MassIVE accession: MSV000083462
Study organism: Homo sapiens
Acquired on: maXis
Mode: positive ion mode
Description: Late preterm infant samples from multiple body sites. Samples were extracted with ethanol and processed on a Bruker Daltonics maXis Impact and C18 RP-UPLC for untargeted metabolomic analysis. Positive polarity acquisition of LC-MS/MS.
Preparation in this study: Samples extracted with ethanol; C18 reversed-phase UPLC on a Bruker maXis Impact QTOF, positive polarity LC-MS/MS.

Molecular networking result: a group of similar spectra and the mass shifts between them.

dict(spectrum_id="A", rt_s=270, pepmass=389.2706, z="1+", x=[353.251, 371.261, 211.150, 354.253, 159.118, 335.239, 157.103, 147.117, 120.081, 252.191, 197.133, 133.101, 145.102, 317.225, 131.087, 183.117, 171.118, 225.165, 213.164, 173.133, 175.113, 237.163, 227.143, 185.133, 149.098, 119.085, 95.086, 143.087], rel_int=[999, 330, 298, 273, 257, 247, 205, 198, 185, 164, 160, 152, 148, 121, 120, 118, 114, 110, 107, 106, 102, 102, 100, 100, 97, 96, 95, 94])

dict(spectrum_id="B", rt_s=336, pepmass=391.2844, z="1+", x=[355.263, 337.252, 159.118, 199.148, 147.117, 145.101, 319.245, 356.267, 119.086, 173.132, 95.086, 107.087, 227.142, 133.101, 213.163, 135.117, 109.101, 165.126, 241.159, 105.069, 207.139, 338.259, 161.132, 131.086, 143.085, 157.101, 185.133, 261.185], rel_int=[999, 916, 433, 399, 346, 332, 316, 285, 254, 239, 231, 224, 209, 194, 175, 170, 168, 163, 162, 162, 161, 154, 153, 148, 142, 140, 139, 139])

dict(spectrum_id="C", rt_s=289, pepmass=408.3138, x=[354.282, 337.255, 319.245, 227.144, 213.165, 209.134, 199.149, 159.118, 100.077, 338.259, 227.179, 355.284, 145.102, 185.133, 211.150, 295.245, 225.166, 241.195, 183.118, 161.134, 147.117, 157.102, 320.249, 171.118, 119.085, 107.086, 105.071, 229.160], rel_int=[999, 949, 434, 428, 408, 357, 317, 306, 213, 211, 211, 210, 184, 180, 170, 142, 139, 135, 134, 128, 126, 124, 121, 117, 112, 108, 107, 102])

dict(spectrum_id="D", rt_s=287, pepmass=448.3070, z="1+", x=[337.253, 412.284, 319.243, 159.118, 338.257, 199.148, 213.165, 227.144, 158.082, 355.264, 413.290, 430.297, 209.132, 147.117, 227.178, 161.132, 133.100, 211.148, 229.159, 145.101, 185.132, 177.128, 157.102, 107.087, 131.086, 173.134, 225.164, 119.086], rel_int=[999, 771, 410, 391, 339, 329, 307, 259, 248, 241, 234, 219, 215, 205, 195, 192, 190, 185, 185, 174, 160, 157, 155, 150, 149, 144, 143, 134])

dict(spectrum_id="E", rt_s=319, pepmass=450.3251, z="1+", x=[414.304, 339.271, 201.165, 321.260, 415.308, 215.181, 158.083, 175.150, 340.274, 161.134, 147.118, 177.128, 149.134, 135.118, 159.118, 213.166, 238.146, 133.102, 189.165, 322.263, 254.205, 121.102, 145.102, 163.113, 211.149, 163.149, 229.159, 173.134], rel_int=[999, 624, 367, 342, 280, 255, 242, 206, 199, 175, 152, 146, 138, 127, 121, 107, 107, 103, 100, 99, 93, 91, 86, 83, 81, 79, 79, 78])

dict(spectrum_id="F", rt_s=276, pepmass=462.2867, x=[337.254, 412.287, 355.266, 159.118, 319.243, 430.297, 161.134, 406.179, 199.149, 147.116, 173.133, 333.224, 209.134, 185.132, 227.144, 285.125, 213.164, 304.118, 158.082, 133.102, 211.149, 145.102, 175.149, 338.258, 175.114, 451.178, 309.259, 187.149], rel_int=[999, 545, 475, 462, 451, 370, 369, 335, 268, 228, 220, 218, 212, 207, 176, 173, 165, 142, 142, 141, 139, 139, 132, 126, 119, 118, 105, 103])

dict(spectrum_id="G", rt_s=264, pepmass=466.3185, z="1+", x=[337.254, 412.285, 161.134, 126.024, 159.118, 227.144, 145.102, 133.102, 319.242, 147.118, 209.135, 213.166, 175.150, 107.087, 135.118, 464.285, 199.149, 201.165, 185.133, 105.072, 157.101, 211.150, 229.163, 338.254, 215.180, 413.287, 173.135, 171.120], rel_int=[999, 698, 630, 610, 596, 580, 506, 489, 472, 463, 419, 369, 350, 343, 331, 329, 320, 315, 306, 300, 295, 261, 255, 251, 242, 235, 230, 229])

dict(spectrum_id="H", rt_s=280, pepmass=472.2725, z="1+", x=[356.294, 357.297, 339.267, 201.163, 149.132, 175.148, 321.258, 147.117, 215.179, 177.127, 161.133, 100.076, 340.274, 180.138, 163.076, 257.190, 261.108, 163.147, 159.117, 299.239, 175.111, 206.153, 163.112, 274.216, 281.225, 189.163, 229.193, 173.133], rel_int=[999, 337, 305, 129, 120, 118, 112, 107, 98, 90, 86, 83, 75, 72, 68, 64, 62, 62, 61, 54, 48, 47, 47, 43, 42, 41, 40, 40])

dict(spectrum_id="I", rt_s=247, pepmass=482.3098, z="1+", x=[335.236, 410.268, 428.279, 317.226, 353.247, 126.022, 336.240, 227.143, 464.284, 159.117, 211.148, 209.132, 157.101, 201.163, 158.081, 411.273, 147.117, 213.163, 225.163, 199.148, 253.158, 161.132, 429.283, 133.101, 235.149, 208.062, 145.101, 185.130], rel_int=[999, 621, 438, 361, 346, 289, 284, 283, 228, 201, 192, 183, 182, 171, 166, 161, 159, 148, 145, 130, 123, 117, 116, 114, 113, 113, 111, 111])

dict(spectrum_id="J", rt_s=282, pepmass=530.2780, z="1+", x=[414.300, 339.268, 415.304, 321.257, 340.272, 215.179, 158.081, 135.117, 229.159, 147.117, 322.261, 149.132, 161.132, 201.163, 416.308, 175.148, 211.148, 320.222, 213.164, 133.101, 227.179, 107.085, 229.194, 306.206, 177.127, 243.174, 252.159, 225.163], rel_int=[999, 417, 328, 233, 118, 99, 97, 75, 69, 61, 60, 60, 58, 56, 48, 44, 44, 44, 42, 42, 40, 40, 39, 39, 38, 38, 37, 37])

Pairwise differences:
J = E +O3S (79.953)
E = D +H2 (2.018)
J = H +C2H2O2 (58.005)
G = D +H2O (18.011)
D = B +C2H3NO (57.023)
G = C +C2H2O2 (58.005)
I = G +O (15.991)
G = F +H4 (4.032)
B = A +H2 (2.014)

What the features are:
E: The precursor loses H4O2 (two waters) to 414.304. Level 2: Glycoursodeoxycholic acid | C26H43NO5 | [M+H]+ | CC(CCC(=O)NCC(=O)O)C1CCC2C3C(O)CC4CC(O)CCC4(C)C3CCC12C Could also be glycodeoxycholic acid (CC(CCC(=O)NCC(=O)O)C1CCC2C3CCC4CC(O)CCC4(C)C3CC(O)C12C).
J: Composition C26H44NO8S+; not identified further. Class: Steroids and steroid derivatives.
D: Composition C26H42NO5+; not identified further.
H: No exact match. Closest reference: Ursodeoxycholic acid 3-sulfate, CC(CCC(=O)O)C1CCC2C3C(O)CC4CC(OS(=O)(=O)O)CCC4(C)C3CCC12C ([M+H]+ 473.2568), shifted by -0.9840 (+HN -O). 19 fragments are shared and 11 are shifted. So [M+H]+ of C24H41NO6S. The formula is firmer than the structure.
G: Level 3: C26H43NO6 | [M+H]+ | glycocholic acid or isomer | CC(CCC(=O)NCC(=O)O)C1CCC2C3C(O)CC4CC(O)CCC4(C)C3CC(O)C12C Ambiguous: glycohyocholic acid (CC(CCC(=O)NCC(=O)O)C1CCC2C3C(O)C(O)C4CC(O)CCC4(C)C3CCC12C) fits too.
B: C24H39O4+; most likely C24H38O4 as [M+H]+. No structure assigned.
C: analog of G with -C2H2O2: C24H41NO4 as [M+H]+ (level 3).
I: Main product ions: 428.279 C26H38NO4+, 410.268 C26H36NO3+, 335.236 C24H31O+. C26H44NO7+; most likely C26H43NO7 as [M+H]+. No structure assigned. Class: Steroids and steroid derivatives. Estimated probability 0.94.
F: analog of G with -H4: C26H39NO6 as [M+H]+ (level 3). Likely change: four fewer hydrogens (two more double bonds or rings).
A: 3alpha,6beta,7beta,12alpha-Tetrahydroxy-5beta-cholan-24-oic Acid, C24H40O6, [M+H-2H2O]+, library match (level 2). SMILES CC(CCC(=O)O)C1CCC2C3C(O)C(O)C4CC(O)CCC4(C)C3CC(O)C12C
